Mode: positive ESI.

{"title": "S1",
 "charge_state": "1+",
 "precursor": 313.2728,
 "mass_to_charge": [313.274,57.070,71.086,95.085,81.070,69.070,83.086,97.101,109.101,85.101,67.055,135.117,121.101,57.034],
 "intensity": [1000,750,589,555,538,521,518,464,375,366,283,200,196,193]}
The ion is C19H37O3+. RT = 360 s.
Peak assignments: m/z 313.274 C19H37O3+ precursor | m/z 135.117 C10H15+ | m/z 121.101 C9H13+ | m/z 109.101 C8H13+ | m/z 97.101 C7H13+ | m/z 95.085 C7H11+ | m/z 85.101 C6H13+ | m/z 83.086 C6H11+ | m/z 81.070 C6H9+ | m/z 71.086 C5H11+ | m/z 69.070 C5H9+ | m/z 67.055 C5H7+ | m/z 57.070 C4H9+ | m/z 57.034 C3H5O+

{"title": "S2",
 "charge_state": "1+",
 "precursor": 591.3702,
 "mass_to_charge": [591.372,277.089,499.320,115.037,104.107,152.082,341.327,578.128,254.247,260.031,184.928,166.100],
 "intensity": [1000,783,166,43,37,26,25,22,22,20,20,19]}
No annotation. RT = 372 s

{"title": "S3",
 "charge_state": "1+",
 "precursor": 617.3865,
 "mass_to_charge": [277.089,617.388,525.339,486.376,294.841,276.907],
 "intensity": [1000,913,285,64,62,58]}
Not annotated. RT = 378 s

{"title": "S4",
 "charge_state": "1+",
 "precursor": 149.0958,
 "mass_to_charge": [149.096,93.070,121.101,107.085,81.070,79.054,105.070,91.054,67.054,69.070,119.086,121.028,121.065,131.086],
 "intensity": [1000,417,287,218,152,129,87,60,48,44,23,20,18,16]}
The ion is C10H13O+. RT = 380 s.
Peak assignments: m/z 149.096 C10H13O+ precursor | m/z 121.101 C9H13+ loss of CO | m/z 121.065 C8H9O+ loss of C2H4 | m/z 119.086 C9H11+ loss of CH2O | m/z 107.085 C8H11+ loss of C2H2O | m/z 105.070 C8H9+ loss of C2H4O | m/z 93.070 C7H9+ loss of C3H4O | m/z 91.054 C7H7+ loss of C3H6O | m/z 81.070 C6H9+ loss of C4H4O | m/z 79.054 C6H7+ loss of C4H6O | m/z 69.070 C5H9+ loss of C5H4O | m/z 67.054 C5H7+ loss of C5H6O

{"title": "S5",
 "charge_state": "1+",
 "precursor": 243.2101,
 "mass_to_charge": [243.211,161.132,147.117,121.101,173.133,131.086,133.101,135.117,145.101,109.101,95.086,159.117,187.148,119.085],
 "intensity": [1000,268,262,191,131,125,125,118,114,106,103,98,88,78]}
The ion is C18H27+. RT = 374 s.
Peak assignments: m/z 243.211 C18H27+ precursor | m/z 187.148 C14H19+ loss of C4H8 | m/z 173.133 C13H17+ loss of C5H10 | m/z 161.132 C12H17+ loss of C6H10 | m/z 159.117 C12H15+ loss of C6H12 | m/z 147.117 C11H15+ loss of C7H12 | m/z 145.101 C11H13+ loss of C7H14 | m/z 135.117 C10H15+ | m/z 133.101 C10H13+ | m/z 131.086 C10H11+ | m/z 121.101 C9H13+ | m/z 119.085 C9H11+ | m/z 109.101 C8H13+ | m/z 95.086 C7H11+

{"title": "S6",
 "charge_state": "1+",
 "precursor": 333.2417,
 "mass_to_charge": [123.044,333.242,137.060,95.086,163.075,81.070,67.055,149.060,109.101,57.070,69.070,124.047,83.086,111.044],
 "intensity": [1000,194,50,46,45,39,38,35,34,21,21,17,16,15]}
The ion is C21H33O3+. RT = 379 s.
Peak assignments: m/z 333.242 C21H33O3+ precursor | m/z 163.075 C10H11O2+ | m/z 137.060 C8H9O2+ | m/z 123.044 C7H7O2+ | m/z 95.086 C7H11+

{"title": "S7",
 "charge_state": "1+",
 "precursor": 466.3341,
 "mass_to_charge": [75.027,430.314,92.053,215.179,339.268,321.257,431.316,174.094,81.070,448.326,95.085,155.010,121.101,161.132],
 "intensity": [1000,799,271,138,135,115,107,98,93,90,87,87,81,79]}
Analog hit: Met-HDCA | CSCCC(NC(=O)CCC(C)C1CCC2C3CC(O)C4CC(O)CCC4(C)C3CCC12C)C(=O)O | [M+H]+ | delta -58.0055 | -C2H2O2. Ion C27H48NO3S+, neutral C27H47NO3S. The link is tentative. RT = 358 s.
Peak assignments: m/z 448.326 C27H46NO2S+ loss of H2O | m/z 430.314 C27H44NOS+ loss of 2 H2O | m/z 339.268 C24H35O+ | m/z 321.257 C24H33+ | m/z 215.179 C16H23+ | m/z 174.094 C8H16NOS+ | m/z 161.132 C12H17+ | m/z 121.101 C9H13+ | m/z 95.085 C7H11+ | m/z 92.053 C3H10NS+ | m/z 81.070 C6H9+ | m/z 75.027 C3H7S+

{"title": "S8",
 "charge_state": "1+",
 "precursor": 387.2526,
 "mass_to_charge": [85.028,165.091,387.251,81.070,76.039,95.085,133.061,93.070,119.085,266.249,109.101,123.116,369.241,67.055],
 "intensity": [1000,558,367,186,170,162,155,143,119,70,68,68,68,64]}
Best ion formula, uncertain: C24H35O4+. RT = 372 s.
Peak assignments: m/z 387.251 C24H35O4+ precursor | m/z 165.091 C10H13O2+ | m/z 123.116 C9H15+ | m/z 119.085 C9H11+ | m/z 109.101 C8H13+ | m/z 95.085 C7H11+ | m/z 93.070 C7H9+ | m/z 85.028 C4H5O2+ | m/z 81.070 C6H9+ | m/z 67.055 C5H7+

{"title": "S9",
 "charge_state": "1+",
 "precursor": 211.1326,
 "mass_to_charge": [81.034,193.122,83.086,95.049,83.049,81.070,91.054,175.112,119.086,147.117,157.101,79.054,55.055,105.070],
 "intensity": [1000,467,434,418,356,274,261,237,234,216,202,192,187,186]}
The ion is C12H19O3+. RT = 366 s.
Peak assignments: m/z 193.122 C12H17O2+ loss of H2O | m/z 175.112 C12H15O+ loss of 2 H2O | m/z 157.101 C12H13+ loss of 3 H2O | m/z 147.117 C11H15+ loss of CH2O2 + H2O | m/z 119.086 C9H11+ loss of C3H8O3 | m/z 105.070 C8H9+ | m/z 95.049 C6H7O+ | m/z 91.054 C7H7+ | m/z 83.086 C6H11+ | m/z 83.049 C5H7O+ | m/z 81.070 C6H9+ | m/z 81.034 C5H5O+ | m/z 79.054 C6H7+ | m/z 55.055 C4H7+

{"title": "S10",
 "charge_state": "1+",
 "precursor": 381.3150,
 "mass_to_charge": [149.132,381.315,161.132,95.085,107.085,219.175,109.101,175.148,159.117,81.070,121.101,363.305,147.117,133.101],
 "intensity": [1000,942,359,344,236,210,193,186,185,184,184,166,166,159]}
The ion is C27H41O+. RT = 372 s.
Peak assignments: m/z 381.315 C27H41O+ precursor | m/z 363.305 C27H39+ loss of H2O | m/z 219.175 C15H23O+ | m/z 175.148 C13H19+ | m/z 161.132 C12H17+ | m/z 159.117 C12H15+ | m/z 149.132 C11H17+ | m/z 147.117 C11H15+ | m/z 133.101 C10H13+ | m/z 121.101 C9H13+ | m/z 109.101 C8H13+ | m/z 107.085 C8H11+ | m/z 95.085 C7H11+ | m/z 81.070 C6H9+

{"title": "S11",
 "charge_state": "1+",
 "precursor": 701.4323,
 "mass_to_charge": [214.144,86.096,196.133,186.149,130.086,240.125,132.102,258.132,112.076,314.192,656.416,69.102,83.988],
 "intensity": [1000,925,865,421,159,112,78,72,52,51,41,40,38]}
Likely formula C34H57N3O11 ([M+NH4]+, ion C34H61N4O11+). RT = 374 s.
Chance of each structure for C34H57N3O11 [M+NH4]+: CCC(C(=O)O)C1C(=O)OC(C(C)C)C(=O)N(C)C(C(C)C)C(=O)OC(C(C)C)C(=O)N(C)C(C(C)C)C(=O)OC(C(C)C)C(=O)N1C (in silico): 0.06 | CC(C)C1OC(=O)C(C(C)C)N(C)C(=O)C(C(C)C)OC(=O)C(C(C)CC(=O)O)N(C)C(=O)C(C(C)C)OC(=O)C(C(C)C)N(C)C1=O (in silico): 0.04 | CCC(C(=O)O)C1OC(=O)C(C(C)C)N(C)C(=O)C(C(C)C)OC(=O)C(C(C)C)N(C)C(=O)C(C(C)C)OC(=O)C(C(C)C)N(C)C1=O (in silico): 0.03 | not listed: 0.87
Peak assignments: m/z 314.192 C11H28N3O7+ | m/z 214.144 C11H20NO3+ | m/z 196.133 C11H18NO2+ | m/z 186.149 C10H20NO2+ | m/z 132.102 C6H14NO2+ | m/z 130.086 C6H12NO2+ | m/z 112.076 C6H10NO+ | m/z 86.096 C5H12N+

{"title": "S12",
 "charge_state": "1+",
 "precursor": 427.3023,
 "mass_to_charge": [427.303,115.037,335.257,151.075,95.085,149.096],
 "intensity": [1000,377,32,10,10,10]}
Likely formula C22H44O6 ([M+Na]+, ion C22H44NaO6+). RT = 380 s.
Peak assignments: m/z 427.303 C22H44NaO6+ precursor | m/z 335.257 C19H36NaO3+ loss of C3H8O3 | m/z 115.037 C3H8NaO3+

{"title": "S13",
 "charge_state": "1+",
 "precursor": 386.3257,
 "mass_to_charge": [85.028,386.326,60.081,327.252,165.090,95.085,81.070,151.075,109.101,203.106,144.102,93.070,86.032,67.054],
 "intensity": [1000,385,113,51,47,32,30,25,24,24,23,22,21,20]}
Lipid: CAR 15:0 (C22H43NO4, [M+H]+). RT = 374 s.
Peak assignments: m/z 386.326 C22H44NO4+ precursor | m/z 327.252 C19H35O4+ loss of C3H9N | m/z 165.090 C10H13O2+ | m/z 85.028 C4H5O2+ | m/z 60.081 C3H10N+

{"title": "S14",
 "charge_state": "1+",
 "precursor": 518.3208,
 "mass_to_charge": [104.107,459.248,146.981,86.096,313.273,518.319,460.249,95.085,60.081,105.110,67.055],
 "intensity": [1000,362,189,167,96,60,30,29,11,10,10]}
Lipid LPC 16:0 (C24H50NO7P, [M+Na]+), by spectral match. The spectrum gives chain length, not branching or attachment site. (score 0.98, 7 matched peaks). RT = 379 s.
Peak assignments: m/z 518.319 C24H50NNaO7P+ precursor | m/z 459.248 C21H41NaO7P+ loss of C3H9N | m/z 313.273 C19H37O3+ | m/z 146.981 C2H5NaO4P+ | m/z 104.107 C5H14NO+ | m/z 95.085 C7H11+ | m/z 86.096 C5H12N+ | m/z 60.081 C3H10N+

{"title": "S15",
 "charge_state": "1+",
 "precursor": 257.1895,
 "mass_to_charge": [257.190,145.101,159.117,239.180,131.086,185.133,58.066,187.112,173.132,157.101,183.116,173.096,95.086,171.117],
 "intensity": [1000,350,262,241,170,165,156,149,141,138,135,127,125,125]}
The ion is C18H25O+. RT = 371 s.
Peak assignments: m/z 257.190 C18H25O+ precursor | m/z 239.180 C18H23+ loss of H2O | m/z 187.112 C13H15O+ loss of C5H10 | m/z 185.133 C14H17+ loss of C4H8O | m/z 183.116 C14H15+ loss of C4H10O | m/z 173.132 C13H17+ loss of C5H8O | m/z 173.096 C12H13O+ loss of C6H12 | m/z 171.117 C13H15+ loss of C5H10O | m/z 159.117 C12H15+ loss of C6H10O | m/z 157.101 C12H13+ | m/z 145.101 C11H13+ | m/z 131.086 C10H11+ | m/z 95.086 C7H11+

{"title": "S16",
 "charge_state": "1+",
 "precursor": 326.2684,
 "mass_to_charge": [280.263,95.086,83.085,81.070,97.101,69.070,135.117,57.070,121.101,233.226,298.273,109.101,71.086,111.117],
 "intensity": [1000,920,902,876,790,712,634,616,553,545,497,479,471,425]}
The ion is C19H36NO3+. Likely class: Carboxylic acids and derivatives. RT = 378 s.
Peak assignments: m/z 298.273 C18H36NO2+ loss of CO | m/z 280.263 C18H34NO+ loss of CH2O2 | m/z 233.226 C17H29+ loss of C2H7NO3 | m/z 135.117 C10H15+ | m/z 121.101 C9H13+ | m/z 111.117 C8H15+ | m/z 109.101 C8H13+ | m/z 97.101 C7H13+ | m/z 95.086 C7H11+ | m/z 83.085 C6H11+ | m/z 81.070 C6H9+ | m/z 71.086 C5H11+ | m/z 69.070 C5H9+ | m/z 57.070 C4H9+

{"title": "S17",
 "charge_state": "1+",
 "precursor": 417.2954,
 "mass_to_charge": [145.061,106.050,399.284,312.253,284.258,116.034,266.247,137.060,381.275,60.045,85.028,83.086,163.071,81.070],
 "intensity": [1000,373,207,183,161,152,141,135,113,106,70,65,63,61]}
Likely formula C21H40N2O6 ([M+H]+, ion C21H41N2O6+). Likely class: Carboxylic acids and derivatives. RT = 359 s.
Chance of each structure for C21H40N2O6 [M+H]+: CCCCCCCCCCCCCC(O)CC(=O)NCC(=O)NC(CO)C(=O)O (in silico): 0.15 | CC(C)CCCCCCCCCCC(O)CC(=O)NCC(=O)NC(CO)C(=O)O (in silico): 0.06 | not listed: 0.79
Peak assignments: m/z 399.284 C21H39N2O5+ loss of H2O | m/z 381.275 C21H37N2O4+ loss of 2 H2O | m/z 312.253 C18H34NO3+ | m/z 284.258 C17H34NO2+ | m/z 266.247 C17H32NO+ | m/z 163.071 C5H11N2O4+ | m/z 145.061 C5H9N2O3+ | m/z 137.060 C8H9O2+ | m/z 116.034 C4H6NO3+ | m/z 106.050 C3H8NO3+ | m/z 85.028 C4H5O2+ | m/z 83.086 C6H11+ | m/z 81.070 C6H9+ | m/z 60.045 C2H6NO+

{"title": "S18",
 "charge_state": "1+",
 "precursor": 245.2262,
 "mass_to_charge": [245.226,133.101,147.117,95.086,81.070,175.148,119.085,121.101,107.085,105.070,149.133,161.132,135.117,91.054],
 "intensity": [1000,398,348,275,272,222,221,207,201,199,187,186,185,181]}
The ion is C18H29+. RT = 362 s.
Peak assignments: m/z 245.226 C18H29+ precursor | m/z 175.148 C13H19+ loss of C5H10 | m/z 161.132 C12H17+ loss of C6H12 | m/z 149.133 C11H17+ loss of C7H12 | m/z 147.117 C11H15+ loss of C7H14 | m/z 135.117 C10H15+ | m/z 133.101 C10H13+ | m/z 121.101 C9H13+ | m/z 119.085 C9H11+ | m/z 107.085 C8H11+ | m/z 105.070 C8H9+ | m/z 95.086 C7H11+ | m/z 91.054 C7H7+ | m/z 81.070 C6H9+

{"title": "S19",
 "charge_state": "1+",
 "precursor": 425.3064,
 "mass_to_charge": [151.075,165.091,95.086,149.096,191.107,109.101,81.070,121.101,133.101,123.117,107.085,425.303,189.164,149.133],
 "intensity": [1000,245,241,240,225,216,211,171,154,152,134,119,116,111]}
The ion is C28H41O3+. RT = 376 s.
Peak assignments: m/z 425.303 C28H41O3+ precursor | m/z 191.107 C12H15O2+ | m/z 189.164 C14H21+ | m/z 165.091 C10H13O2+ | m/z 151.075 C9H11O2+ | m/z 149.133 C11H17+ | m/z 149.096 C10H13O+ | m/z 133.101 C10H13+ | m/z 123.117 C9H15+ | m/z 121.101 C9H13+ | m/z 109.101 C8H13+ | m/z 107.085 C8H11+ | m/z 95.086 C7H11+ | m/z 81.070 C6H9+

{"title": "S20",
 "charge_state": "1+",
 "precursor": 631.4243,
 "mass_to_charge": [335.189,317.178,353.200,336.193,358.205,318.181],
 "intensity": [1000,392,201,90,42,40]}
Unknown. RT = 381 s

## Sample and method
Species: Homo sapiens
Acquired on: Q Exactive
Preparation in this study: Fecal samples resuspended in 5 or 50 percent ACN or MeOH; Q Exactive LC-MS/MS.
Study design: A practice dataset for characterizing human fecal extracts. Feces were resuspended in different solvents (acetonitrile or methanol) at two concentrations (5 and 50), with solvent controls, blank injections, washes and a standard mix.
Material: feces
Extract: 50% acetonitrile
Project: Fecal characterization test dataset
